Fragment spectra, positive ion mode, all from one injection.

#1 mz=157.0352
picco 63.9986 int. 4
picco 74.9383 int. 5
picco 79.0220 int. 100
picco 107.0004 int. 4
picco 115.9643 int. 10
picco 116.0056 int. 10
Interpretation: Composition C4H13O2S2+; not identified further. tR 2.9 min.
Peak formulas, by exact mass: 79.0220 = C2H7OS+

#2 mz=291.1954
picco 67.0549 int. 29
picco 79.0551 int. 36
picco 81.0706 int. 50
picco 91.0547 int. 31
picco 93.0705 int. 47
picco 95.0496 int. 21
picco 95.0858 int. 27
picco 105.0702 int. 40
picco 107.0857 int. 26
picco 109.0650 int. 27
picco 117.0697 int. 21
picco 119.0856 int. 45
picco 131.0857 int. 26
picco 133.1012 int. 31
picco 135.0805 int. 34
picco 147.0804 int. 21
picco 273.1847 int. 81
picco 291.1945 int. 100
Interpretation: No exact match. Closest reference: FA 18:4;O ([M+H-H2O]+ 275.2006), shifted by +15.9949 (+O). 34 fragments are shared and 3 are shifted. That gives C18H27O3+. Probably an extra oxygen (hydroxylated or oxidized form); the site is not known. The formula is firmer than the structure. tR 2.9 min.
Peak formulas, by exact mass: 291.1945 = precursor | 273.1847 = C18H25O2+ | 147.0804 = C10H11O+ | 135.0805 = C9H11O+ | 133.1012 = C10H13+ | 131.0857 = C10H11+ | 119.0856 = C9H11+ | 117.0697 = C9H9+ | 109.0650 = C7H9O+ | 107.0857 = C8H11+ | 105.0702 = C8H9+ | 95.0858 = C7H11+ | 95.0496 = C6H7O+ | 93.0705 = C7H9+ | 91.0547 = C7H7+ | 81.0706 = C6H9+ | 79.0551 = C6H7+ | 67.0549 = C5H7+

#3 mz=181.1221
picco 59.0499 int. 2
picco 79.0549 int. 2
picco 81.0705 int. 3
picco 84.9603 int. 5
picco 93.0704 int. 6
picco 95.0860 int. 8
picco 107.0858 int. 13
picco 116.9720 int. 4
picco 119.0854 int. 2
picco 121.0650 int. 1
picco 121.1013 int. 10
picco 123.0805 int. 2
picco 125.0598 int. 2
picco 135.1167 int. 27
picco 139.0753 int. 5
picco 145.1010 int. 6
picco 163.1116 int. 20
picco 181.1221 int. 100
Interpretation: Dihydroactinidiolide, C11H16O2, [M+H]+, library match (level 2). SMILES CC1(C)CCCC2(C)OC(=O)C=C12. tR 2.9 min.
Peak formulas, by exact mass: 181.1221 = precursor | 163.1116 = C11H15O+ | 145.1010 = C11H13+ | 139.0753 = C8H11O2+ | 135.1167 = C10H15+ | 125.0598 = C7H9O2+ | 123.0805 = C8H11O+ | 121.1013 = C9H13+ | 121.0650 = C8H9O+ | 119.0854 = C9H11+ | 107.0858 = C8H11+ | 95.0860 = C7H11+ | 93.0704 = C7H9+ | 81.0705 = C6H9+ | 79.0549 = C6H7+ | 59.0499 = C3H7O+

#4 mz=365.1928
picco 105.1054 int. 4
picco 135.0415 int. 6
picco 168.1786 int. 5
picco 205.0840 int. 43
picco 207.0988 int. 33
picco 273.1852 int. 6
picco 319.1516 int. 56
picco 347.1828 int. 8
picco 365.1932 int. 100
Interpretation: C18H30NaO6+; most likely C18H30O6 as [M+Na]+. No structure assigned. tR 2.9 min.
Peak formulas, by exact mass: 365.1932 = precursor | 347.1828 = C18H28NaO5+ | 319.1516 = C16H24NaO5+ | 205.0840 = C10H14NaO3+ | 135.0415 = C6H8NaO2+

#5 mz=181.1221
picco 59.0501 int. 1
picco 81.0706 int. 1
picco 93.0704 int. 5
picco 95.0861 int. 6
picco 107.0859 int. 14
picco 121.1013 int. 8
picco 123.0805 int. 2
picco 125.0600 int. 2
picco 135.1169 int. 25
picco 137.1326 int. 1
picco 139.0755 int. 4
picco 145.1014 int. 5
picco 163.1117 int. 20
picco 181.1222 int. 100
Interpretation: [M+H]+ of Dihydroactinidiolide (C11H16O2); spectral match. CC1(C)CCCC2(C)OC(=O)C=C12. tR 2.9 min.
Peak formulas, by exact mass: 181.1222 = precursor | 163.1117 = C11H15O+ | 145.1014 = C11H13+ | 139.0755 = C8H11O2+ | 137.1326 = C10H17+ | 135.1169 = C10H15+ | 125.0600 = C7H9O2+ | 123.0805 = C8H11O+ | 121.1013 = C9H13+ | 107.0859 = C8H11+ | 95.0861 = C7H11+ | 93.0704 = C7H9+ | 81.0706 = C6H9+ | 59.0501 = C3H7O+

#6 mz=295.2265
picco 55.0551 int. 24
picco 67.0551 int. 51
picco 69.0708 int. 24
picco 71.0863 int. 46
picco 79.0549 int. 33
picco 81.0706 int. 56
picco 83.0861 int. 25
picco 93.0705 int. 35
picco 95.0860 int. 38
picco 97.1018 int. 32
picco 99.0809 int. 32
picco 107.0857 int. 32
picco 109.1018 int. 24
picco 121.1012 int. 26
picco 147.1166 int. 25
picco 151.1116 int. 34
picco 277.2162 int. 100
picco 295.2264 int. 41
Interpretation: Composition C18H31O3+; not identified further. tR 2.9 min.
Peak formulas, by exact mass: 295.2264 = precursor | 277.2162 = C18H29O2+ | 151.1116 = C10H15O+ | 147.1166 = C11H15+ | 121.1012 = C9H13+ | 109.1018 = C8H13+ | 107.0857 = C8H11+ | 99.0809 = C6H11O+ | 97.1018 = C7H13+ | 95.0860 = C7H11+ | 93.0705 = C7H9+ | 83.0861 = C6H11+ | 81.0706 = C6H9+ | 79.0549 = C6H7+ | 71.0863 = C5H11+ | 69.0708 = C5H9+ | 67.0551 = C5H7+ | 55.0551 = C4H7+

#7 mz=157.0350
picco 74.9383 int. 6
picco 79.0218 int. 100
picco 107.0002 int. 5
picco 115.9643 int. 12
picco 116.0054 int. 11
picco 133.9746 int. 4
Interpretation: Composition C4H13O2S2+; not identified further. tR 2.9 min.
Peak formulas, by exact mass: 79.0218 = C2H7OS+

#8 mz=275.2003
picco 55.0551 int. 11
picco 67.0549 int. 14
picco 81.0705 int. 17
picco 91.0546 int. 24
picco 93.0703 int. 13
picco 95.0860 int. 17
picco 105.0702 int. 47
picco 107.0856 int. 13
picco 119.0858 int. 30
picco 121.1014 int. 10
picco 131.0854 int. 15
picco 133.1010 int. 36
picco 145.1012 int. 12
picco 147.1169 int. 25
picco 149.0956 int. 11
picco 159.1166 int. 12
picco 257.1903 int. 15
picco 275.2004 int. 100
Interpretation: Composition C18H27O2+; not identified further. Class: Fatty Acyls. tR 2.9 min.
Peak formulas, by exact mass: 275.2004 = precursor | 257.1903 = C18H25O+ | 159.1166 = C12H15+ | 147.1169 = C11H15+ | 145.1012 = C11H13+ | 133.1010 = C10H13+ | 131.0854 = C10H11+ | 121.1014 = C9H13+ | 119.0858 = C9H11+ | 107.0856 = C8H11+ | 105.0702 = C8H9+ | 95.0860 = C7H11+ | 93.0703 = C7H9+ | 91.0546 = C7H7+ | 81.0705 = C6H9+ | 67.0549 = C5H7+ | 55.0551 = C4H7+

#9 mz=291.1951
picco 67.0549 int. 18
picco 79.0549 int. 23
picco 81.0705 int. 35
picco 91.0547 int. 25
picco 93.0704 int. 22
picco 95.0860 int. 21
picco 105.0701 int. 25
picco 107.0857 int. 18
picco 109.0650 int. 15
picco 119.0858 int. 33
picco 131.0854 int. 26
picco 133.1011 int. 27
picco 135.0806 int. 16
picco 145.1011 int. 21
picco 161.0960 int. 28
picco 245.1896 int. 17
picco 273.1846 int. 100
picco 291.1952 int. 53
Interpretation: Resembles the [M+H-H2O]+ spectrum of Prostaglandin A1 (CCCCCC(O)C=CC1C=CC(=O)C1CCCCCCC(=O)O, m/z 319.2268); the precursor differs by -C2H4. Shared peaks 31, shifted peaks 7. That gives C18H27O3+. The scaffold is a hypothesis. tR 2.9 min.
Peak formulas, by exact mass: 291.1952 = precursor | 273.1846 = C18H25O2+ | 245.1896 = C17H25O+ | 161.0960 = C11H13O+ | 145.1011 = C11H13+ | 135.0806 = C9H11O+ | 133.1011 = C10H13+ | 131.0854 = C10H11+ | 119.0858 = C9H11+ | 109.0650 = C7H9O+ | 107.0857 = C8H11+ | 105.0701 = C8H9+ | 95.0860 = C7H11+ | 93.0704 = C7H9+ | 91.0547 = C7H7+ | 81.0705 = C6H9+ | 79.0549 = C6H7+ | 67.0549 = C5H7+

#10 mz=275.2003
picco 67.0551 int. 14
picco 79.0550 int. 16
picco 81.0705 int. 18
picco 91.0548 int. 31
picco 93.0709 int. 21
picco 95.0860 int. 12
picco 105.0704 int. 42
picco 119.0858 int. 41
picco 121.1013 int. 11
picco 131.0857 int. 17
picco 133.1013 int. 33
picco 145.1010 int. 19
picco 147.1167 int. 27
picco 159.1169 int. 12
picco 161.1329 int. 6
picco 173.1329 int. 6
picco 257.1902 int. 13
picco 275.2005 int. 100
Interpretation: Composition C18H27O2+; not identified further. Class: Fatty Acyls. tR 3.0 min.
Peak formulas, by exact mass: 275.2005 = precursor | 257.1902 = C18H25O+ | 173.1329 = C13H17+ | 161.1329 = C12H17+ | 159.1169 = C12H15+ | 147.1167 = C11H15+ | 145.1010 = C11H13+ | 133.1013 = C10H13+ | 131.0857 = C10H11+ | 121.1013 = C9H13+ | 119.0858 = C9H11+ | 105.0704 = C8H9+ | 95.0860 = C7H11+ | 93.0709 = C7H9+ | 91.0548 = C7H7+ | 81.0705 = C6H9+ | 79.0550 = C6H7+ | 67.0551 = C5H7+

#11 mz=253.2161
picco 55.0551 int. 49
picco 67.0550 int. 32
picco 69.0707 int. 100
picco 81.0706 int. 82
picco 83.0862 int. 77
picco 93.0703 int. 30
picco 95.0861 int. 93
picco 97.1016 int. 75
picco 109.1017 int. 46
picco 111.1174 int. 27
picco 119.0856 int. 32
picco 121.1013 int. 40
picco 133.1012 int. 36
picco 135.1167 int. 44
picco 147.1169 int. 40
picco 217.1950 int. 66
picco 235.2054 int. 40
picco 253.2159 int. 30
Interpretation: Composition C16H29O2+; not identified further. Class: Fatty Acyls. tR 3.0 min.
Peak formulas, by exact mass: 253.2159 = precursor | 235.2054 = C16H27O+ | 217.1950 = C16H25+ | 135.1167 = C10H15+ | 133.1012 = C10H13+ | 121.1013 = C9H13+ | 119.0856 = C9H11+ | 111.1174 = C8H15+ | 109.1017 = C8H13+ | 97.1016 = C7H13+ | 95.0861 = C7H11+ | 93.0703 = C7H9+ | 83.0862 = C6H11+ | 81.0706 = C6H9+ | 69.0707 = C5H9+ | 67.0550 = C5H7+ | 55.0551 = C4H7+

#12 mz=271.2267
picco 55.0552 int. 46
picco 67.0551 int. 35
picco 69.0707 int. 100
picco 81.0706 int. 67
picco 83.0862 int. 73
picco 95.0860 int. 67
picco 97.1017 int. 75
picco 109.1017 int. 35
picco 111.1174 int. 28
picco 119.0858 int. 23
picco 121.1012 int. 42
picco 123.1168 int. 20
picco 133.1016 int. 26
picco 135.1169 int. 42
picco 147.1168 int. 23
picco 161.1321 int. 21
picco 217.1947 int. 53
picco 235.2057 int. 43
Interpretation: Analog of 12-Hydroxy lauric acid (O=C(O)CCCCCCCCCCCO); mass difference +54.0470, +C4H6. 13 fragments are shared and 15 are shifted. Ion C16H31O3+, neutral C16H30O3. The link is tentative. tR 3.0 min.
Peak formulas, by exact mass: 235.2057 = C16H27O+ | 147.1168 = C11H15+ | 135.1169 = C10H15+ | 133.1016 = C10H13+ | 123.1168 = C9H15+ | 121.1012 = C9H13+ | 111.1174 = C8H15+ | 109.1017 = C8H13+ | 97.1017 = C7H13+ | 95.0860 = C7H11+ | 83.0862 = C6H11+ | 81.0706 = C6H9+ | 69.0707 = C5H9+ | 67.0551 = C5H7+ | 55.0552 = C4H7+

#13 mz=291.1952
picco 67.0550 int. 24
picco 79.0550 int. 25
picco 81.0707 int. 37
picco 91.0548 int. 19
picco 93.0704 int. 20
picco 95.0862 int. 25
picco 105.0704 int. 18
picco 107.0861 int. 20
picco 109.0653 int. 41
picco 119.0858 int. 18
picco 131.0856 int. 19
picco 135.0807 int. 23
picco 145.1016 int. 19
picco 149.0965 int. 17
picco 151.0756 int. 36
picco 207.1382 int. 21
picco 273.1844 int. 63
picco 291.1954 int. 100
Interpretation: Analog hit: FA 18:2;O3 | [M+H-2H2O]+ | delta -2.0157 | -H2. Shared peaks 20, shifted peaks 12. That gives C18H27O3+. The scaffold is a hypothesis. tR 3.0 min.
Peak formulas, by exact mass: 291.1954 = precursor | 273.1844 = C18H25O2+ | 149.0965 = C10H13O+ | 145.1016 = C11H13+ | 135.0807 = C9H11O+ | 131.0856 = C10H11+ | 119.0858 = C9H11+ | 109.0653 = C7H9O+ | 107.0861 = C8H11+ | 105.0704 = C8H9+ | 95.0862 = C7H11+ | 93.0704 = C7H9+ | 91.0548 = C7H7+ | 81.0707 = C6H9+ | 79.0550 = C6H7+ | 67.0550 = C5H7+

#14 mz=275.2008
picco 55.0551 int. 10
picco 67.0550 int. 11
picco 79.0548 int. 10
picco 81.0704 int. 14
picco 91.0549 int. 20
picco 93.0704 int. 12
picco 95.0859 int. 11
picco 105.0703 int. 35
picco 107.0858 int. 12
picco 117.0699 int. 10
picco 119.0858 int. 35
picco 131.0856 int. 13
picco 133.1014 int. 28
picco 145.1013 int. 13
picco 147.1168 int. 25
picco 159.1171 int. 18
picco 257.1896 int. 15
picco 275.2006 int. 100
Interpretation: Composition C18H27O2+; not identified further. Class: Fatty Acyls. tR 3.0 min.
Peak formulas, by exact mass: 275.2006 = precursor | 257.1896 = C18H25O+ | 159.1171 = C12H15+ | 147.1168 = C11H15+ | 145.1013 = C11H13+ | 133.1014 = C10H13+ | 131.0856 = C10H11+ | 119.0858 = C9H11+ | 117.0699 = C9H9+ | 107.0858 = C8H11+ | 105.0703 = C8H9+ | 95.0859 = C7H11+ | 93.0704 = C7H9+ | 91.0549 = C7H7+ | 81.0704 = C6H9+ | 79.0548 = C6H7+ | 67.0550 = C5H7+ | 55.0551 = C4H7+

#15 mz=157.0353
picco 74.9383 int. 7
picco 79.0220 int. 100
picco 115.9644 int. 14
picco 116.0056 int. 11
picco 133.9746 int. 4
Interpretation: Composition C4H13O2S2+; not identified further. tR 3.0 min.
Peak formulas, by exact mass: 79.0220 = C2H7OS+

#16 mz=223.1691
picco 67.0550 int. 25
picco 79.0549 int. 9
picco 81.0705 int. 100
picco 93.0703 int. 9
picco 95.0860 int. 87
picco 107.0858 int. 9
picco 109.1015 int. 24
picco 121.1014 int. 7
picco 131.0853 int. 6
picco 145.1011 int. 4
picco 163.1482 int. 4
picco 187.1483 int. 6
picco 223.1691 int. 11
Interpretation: Composition C14H23O2+; not identified further. tR 3.1 min.
Peak formulas, by exact mass: 223.1691 = precursor | 187.1483 = C14H19+ | 163.1482 = C12H19+ | 145.1011 = C11H13+ | 121.1014 = C9H13+ | 109.1015 = C8H13+ | 107.0858 = C8H11+ | 95.0860 = C7H11+ | 93.0703 = C7H9+ | 81.0705 = C6H9+ | 79.0549 = C6H7+ | 67.0550 = C5H7+

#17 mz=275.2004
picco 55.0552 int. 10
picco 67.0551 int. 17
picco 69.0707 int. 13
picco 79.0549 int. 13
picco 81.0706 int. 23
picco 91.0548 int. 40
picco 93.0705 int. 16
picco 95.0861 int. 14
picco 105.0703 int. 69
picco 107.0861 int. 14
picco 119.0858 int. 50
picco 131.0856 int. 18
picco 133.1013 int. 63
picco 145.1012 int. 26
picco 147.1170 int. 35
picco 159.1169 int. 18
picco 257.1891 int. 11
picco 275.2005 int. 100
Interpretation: Composition C18H27O2+; not identified further. Class: Fatty Acyls. tR 3.1 min.
Peak formulas, by exact mass: 275.2005 = precursor | 159.1169 = C12H15+ | 147.1170 = C11H15+ | 145.1012 = C11H13+ | 133.1013 = C10H13+ | 131.0856 = C10H11+ | 119.0858 = C9H11+ | 107.0861 = C8H11+ | 105.0703 = C8H9+ | 95.0861 = C7H11+ | 93.0705 = C7H9+ | 91.0548 = C7H7+ | 81.0706 = C6H9+ | 79.0549 = C6H7+ | 69.0707 = C5H9+ | 67.0551 = C5H7+ | 55.0552 = C4H7+

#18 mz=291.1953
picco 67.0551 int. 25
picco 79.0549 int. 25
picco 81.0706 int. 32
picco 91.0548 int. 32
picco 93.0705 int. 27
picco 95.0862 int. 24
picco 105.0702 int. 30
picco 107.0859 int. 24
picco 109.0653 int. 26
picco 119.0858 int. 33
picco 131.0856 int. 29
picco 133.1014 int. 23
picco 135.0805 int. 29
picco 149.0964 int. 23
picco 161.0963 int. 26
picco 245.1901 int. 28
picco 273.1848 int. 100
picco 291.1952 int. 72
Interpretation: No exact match. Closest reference: Prostaglandin A1, CCCCCC(O)C=CC1C=CC(=O)C1CCCCCCC(=O)O ([M+H-H2O]+ 319.2268), shifted by -28.0313 (-C2H4). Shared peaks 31, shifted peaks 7. Ion formula C18H27O3+. The formula is firmer than the structure. tR 3.1 min.
Peak formulas, by exact mass: 291.1952 = precursor | 273.1848 = C18H25O2+ | 245.1901 = C17H25O+ | 161.0963 = C11H13O+ | 135.0805 = C9H11O+ | 133.1014 = C10H13+ | 131.0856 = C10H11+ | 119.0858 = C9H11+ | 109.0653 = C7H9O+ | 107.0859 = C8H11+ | 105.0702 = C8H9+ | 95.0862 = C7H11+ | 93.0705 = C7H9+ | 91.0548 = C7H7+ | 81.0706 = C6H9+ | 79.0549 = C6H7+ | 67.0551 = C5H7+

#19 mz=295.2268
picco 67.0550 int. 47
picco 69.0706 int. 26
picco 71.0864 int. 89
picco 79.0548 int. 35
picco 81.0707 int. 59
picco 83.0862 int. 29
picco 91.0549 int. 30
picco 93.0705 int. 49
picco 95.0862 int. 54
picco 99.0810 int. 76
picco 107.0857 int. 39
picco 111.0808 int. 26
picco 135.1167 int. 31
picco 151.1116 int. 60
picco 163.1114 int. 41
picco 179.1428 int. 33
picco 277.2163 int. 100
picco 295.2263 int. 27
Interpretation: Composition C18H31O3+; not identified further. tR 3.1 min.
Peak formulas, by exact mass: 295.2263 = precursor | 277.2163 = C18H29O2+ | 179.1428 = C12H19O+ | 151.1116 = C10H15O+ | 135.1167 = C10H15+ | 111.0808 = C7H11O+ | 107.0857 = C8H11+ | 99.0810 = C6H11O+ | 95.0862 = C7H11+ | 93.0705 = C7H9+ | 91.0549 = C7H7+ | 83.0862 = C6H11+ | 81.0707 = C6H9+ | 79.0548 = C6H7+ | 71.0864 = C5H11+ | 69.0706 = C5H9+ | 67.0550 = C5H7+

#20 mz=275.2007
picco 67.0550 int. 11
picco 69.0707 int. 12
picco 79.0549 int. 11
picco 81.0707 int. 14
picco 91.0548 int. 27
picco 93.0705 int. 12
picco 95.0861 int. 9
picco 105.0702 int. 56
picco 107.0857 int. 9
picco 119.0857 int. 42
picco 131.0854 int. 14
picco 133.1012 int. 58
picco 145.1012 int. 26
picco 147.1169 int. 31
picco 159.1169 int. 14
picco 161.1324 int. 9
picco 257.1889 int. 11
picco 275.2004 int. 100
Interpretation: Composition C18H27O2+; not identified further. Class: Fatty Acyls. tR 3.1 min.
Peak formulas, by exact mass: 275.2004 = precursor | 161.1324 = C12H17+ | 159.1169 = C12H15+ | 147.1169 = C11H15+ | 145.1012 = C11H13+ | 133.1012 = C10H13+ | 131.0854 = C10H11+ | 119.0857 = C9H11+ | 107.0857 = C8H11+ | 105.0702 = C8H9+ | 95.0861 = C7H11+ | 93.0705 = C7H9+ | 91.0548 = C7H7+ | 81.0707 = C6H9+ | 79.0549 = C6H7+ | 69.0707 = C5H9+ | 67.0550 = C5H7+

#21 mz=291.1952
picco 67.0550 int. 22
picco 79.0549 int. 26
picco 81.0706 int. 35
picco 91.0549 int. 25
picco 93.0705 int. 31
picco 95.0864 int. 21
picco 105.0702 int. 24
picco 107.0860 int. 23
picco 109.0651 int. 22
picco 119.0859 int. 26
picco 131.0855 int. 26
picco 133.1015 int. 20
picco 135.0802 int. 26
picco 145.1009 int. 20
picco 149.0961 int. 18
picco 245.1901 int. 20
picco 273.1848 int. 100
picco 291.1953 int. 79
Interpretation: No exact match. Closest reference: Prostaglandin A1, CCCCCC(O)C=CC1C=CC(=O)C1CCCCCCC(=O)O ([M+H-H2O]+ 319.2268), shifted by -28.0313 (-C2H4). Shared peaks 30, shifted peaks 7. That gives C18H27O3+. The scaffold is a hypothesis. tR 3.1 min.
Peak formulas, by exact mass: 291.1953 = precursor | 273.1848 = C18H25O2+ | 245.1901 = C17H25O+ | 145.1009 = C11H13+ | 135.0802 = C9H11O+ | 133.1015 = C10H13+ | 131.0855 = C10H11+ | 119.0859 = C9H11+ | 109.0651 = C7H9O+ | 107.0860 = C8H11+ | 105.0702 = C8H9+ | 95.0864 = C7H11+ | 93.0705 = C7H9+ | 91.0549 = C7H7+ | 81.0706 = C6H9+ | 79.0549 = C6H7+ | 67.0550 = C5H7+

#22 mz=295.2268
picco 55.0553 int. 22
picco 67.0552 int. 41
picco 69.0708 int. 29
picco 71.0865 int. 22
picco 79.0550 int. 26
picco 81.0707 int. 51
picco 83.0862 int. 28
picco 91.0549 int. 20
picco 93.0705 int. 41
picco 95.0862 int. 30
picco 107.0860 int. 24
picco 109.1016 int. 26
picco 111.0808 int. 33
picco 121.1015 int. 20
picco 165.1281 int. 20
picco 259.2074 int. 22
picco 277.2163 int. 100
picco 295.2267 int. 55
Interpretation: Composition C18H31O3+; not identified further. tR 3.1 min.
Peak formulas, by exact mass: 295.2267 = precursor | 277.2163 = C18H29O2+ | 259.2074 = C18H27O+ | 165.1281 = C11H17O+ | 121.1015 = C9H13+ | 111.0808 = C7H11O+ | 109.1016 = C8H13+ | 107.0860 = C8H11+ | 95.0862 = C7H11+ | 93.0705 = C7H9+ | 91.0549 = C7H7+ | 83.0862 = C6H11+ | 81.0707 = C6H9+ | 79.0550 = C6H7+ | 71.0865 = C5H11+ | 69.0708 = C5H9+ | 67.0552 = C5H7+ | 55.0553 = C4H7+

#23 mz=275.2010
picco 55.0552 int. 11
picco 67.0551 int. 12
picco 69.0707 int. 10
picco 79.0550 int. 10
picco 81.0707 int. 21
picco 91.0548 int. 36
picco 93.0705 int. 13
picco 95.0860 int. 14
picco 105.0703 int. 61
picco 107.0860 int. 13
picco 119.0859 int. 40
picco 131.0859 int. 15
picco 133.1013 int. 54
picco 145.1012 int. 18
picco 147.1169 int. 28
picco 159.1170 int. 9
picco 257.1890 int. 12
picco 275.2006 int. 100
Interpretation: Composition C18H27O2+; not identified further. Class: Fatty Acyls. tR 3.2 min.
Peak formulas, by exact mass: 275.2006 = precursor | 159.1170 = C12H15+ | 147.1169 = C11H15+ | 145.1012 = C11H13+ | 133.1013 = C10H13+ | 131.0859 = C10H11+ | 119.0859 = C9H11+ | 107.0860 = C8H11+ | 105.0703 = C8H9+ | 95.0860 = C7H11+ | 93.0705 = C7H9+ | 91.0548 = C7H7+ | 81.0707 = C6H9+ | 79.0550 = C6H7+ | 69.0707 = C5H9+ | 67.0551 = C5H7+ | 55.0552 = C4H7+

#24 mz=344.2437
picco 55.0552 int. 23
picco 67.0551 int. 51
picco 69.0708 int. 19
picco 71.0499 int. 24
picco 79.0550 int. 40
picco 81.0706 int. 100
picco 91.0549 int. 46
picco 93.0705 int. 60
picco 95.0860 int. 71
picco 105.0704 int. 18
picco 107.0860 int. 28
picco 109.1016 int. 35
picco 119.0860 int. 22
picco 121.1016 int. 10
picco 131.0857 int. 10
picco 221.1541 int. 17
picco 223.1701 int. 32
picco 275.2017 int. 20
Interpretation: C18H34NO5+; most likely C18H30O5 as [M+NH4]+. No structure assigned. tR 3.2 min.
Peak formulas, by exact mass: 223.1701 = C14H23O2+ | 131.0857 = C10H11+ | 121.1016 = C9H13+ | 119.0860 = C9H11+ | 109.1016 = C8H13+ | 107.0860 = C8H11+ | 105.0704 = C8H9+ | 95.0860 = C7H11+ | 93.0705 = C7H9+ | 91.0549 = C7H7+ | 81.0706 = C6H9+ | 79.0550 = C6H7+ | 71.0499 = C4H7O+ | 69.0708 = C5H9+ | 67.0551 = C5H7+ | 55.0552 = C4H7+

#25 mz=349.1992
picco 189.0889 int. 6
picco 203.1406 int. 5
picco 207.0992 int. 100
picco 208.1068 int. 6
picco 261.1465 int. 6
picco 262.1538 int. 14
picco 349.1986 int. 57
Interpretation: C18H30NaO5+; most likely C18H30O5 as [M+Na]+. No structure assigned. tR 3.2 min.
Peak formulas, by exact mass: 349.1986 = precursor | 261.1465 = C14H22NaO3+ | 207.0992 = C10H16NaO3+ | 203.1406 = C12H20NaO+ | 189.0889 = C10H14NaO2+

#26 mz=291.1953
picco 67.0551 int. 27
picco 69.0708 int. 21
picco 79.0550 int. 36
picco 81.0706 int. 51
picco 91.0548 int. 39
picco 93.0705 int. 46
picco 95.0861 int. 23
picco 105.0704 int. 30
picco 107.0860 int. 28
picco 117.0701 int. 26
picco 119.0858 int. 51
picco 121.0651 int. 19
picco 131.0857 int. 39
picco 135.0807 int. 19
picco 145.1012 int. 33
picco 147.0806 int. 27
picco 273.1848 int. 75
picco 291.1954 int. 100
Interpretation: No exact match. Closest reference: FA 18:3;O2 ([M+H-H2O]+ 293.2111), shifted by -2.0157 (-H2). 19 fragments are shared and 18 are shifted. Ion formula C18H27O3+. Treat the relationship as a lead only. tR 3.2 min.
Peak formulas, by exact mass: 291.1954 = precursor | 273.1848 = C18H25O2+ | 147.0806 = C10H11O+ | 145.1012 = C11H13+ | 135.0807 = C9H11O+ | 131.0857 = C10H11+ | 121.0651 = C8H9O+ | 119.0858 = C9H11+ | 117.0701 = C9H9+ | 107.0860 = C8H11+ | 105.0704 = C8H9+ | 95.0861 = C7H11+ | 93.0705 = C7H9+ | 91.0548 = C7H7+ | 81.0706 = C6H9+ | 79.0550 = C6H7+ | 69.0708 = C5H9+ | 67.0551 = C5H7+

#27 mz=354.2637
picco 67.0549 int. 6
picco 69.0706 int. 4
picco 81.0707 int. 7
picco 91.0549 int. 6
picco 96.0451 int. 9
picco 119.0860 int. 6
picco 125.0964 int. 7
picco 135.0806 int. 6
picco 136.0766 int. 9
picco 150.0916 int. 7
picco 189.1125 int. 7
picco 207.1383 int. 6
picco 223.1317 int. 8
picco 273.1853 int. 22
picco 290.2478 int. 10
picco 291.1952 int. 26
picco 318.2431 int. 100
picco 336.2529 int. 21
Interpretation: C20H36NO4+; most likely C20H35NO4 as [M+H]+. No structure assigned. Class: Fatty Acyls. tR 3.2 min.
Peak formulas, by exact mass: 336.2529 = C20H34NO3+ | 318.2431 = C20H32NO2+ | 291.1952 = C18H27O3+ | 290.2478 = C19H32NO+ | 273.1853 = C18H25O2+ | 207.1383 = C13H19O2+ | 189.1125 = C9H17O4+ | 150.0916 = C9H12NO+ | 136.0766 = C8H10NO+ | 135.0806 = C9H11O+ | 125.0964 = C8H13O+ | 119.0860 = C9H11+ | 96.0451 = C5H6NO+ | 91.0549 = C7H7+ | 81.0707 = C6H9+ | 69.0706 = C5H9+ | 67.0549 = C5H7+
Candidates for C20H35NO4 [M+H]+, with the chance of each: CCCCCC(O)C=CC1CN(C)C(=O)C1CCCCCCC(=O)O: 0.07 | CCCCCC(O)C=CC1CCC(=O)N1CCC(C)CCCC(=O)O: 0.04 | CCCCCC(O)C=CC1CCC(=NO)C1CCCCCCC(=O)O: 0.04 | not listed: 0.85

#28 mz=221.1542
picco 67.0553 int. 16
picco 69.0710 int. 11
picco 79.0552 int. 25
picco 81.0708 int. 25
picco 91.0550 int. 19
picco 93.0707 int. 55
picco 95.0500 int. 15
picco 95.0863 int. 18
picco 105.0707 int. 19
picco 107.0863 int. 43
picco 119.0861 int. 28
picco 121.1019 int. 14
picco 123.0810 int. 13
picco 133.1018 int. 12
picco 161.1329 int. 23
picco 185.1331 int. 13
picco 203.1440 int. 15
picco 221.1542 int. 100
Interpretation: Composition C14H21O2+; not identified further. Possibly an in-source product of scan 24. tR 3.2 min.
Peak formulas, by exact mass: 221.1542 = precursor | 203.1440 = C14H19O+ | 185.1331 = C14H17+ | 161.1329 = C12H17+ | 133.1018 = C10H13+ | 123.0810 = C8H11O+ | 121.1019 = C9H13+ | 119.0861 = C9H11+ | 107.0863 = C8H11+ | 105.0707 = C8H9+ | 95.0863 = C7H11+ | 95.0500 = C6H7O+ | 93.0707 = C7H9+ | 91.0550 = C7H7+ | 81.0708 = C6H9+ | 79.0552 = C6H7+ | 69.0710 = C5H9+ | 67.0553 = C5H7+

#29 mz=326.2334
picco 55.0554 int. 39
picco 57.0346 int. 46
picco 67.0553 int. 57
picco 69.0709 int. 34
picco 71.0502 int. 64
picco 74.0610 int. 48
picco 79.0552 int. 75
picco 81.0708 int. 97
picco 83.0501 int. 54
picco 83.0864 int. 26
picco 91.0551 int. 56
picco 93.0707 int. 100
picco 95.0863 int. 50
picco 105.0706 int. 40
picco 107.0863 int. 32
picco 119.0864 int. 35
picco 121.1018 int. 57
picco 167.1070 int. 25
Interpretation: Composition C18H32NO4+; not identified further. tR 3.2 min.
Peak formulas, by exact mass: 167.1070 = C10H15O2+ | 121.1018 = C9H13+ | 119.0864 = C9H11+ | 107.0863 = C8H11+ | 105.0706 = C8H9+ | 95.0863 = C7H11+ | 93.0707 = C7H9+ | 91.0551 = C7H7+ | 83.0864 = C6H11+ | 83.0501 = C5H7O+ | 81.0708 = C6H9+ | 79.0552 = C6H7+ | 71.0502 = C4H7O+ | 69.0709 = C5H9+ | 67.0553 = C5H7+ | 57.0346 = C3H5O+ | 55.0554 = C4H7+

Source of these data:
Source: Nuxia coriacea
Mass spectrometer: Q Exactive
Extract: ethyl acetate (100%)
Material: leaves
Method: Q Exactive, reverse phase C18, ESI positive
Dataset: sdiv ecometabolomics toydataset
Keywords: ecometabolomics
Repository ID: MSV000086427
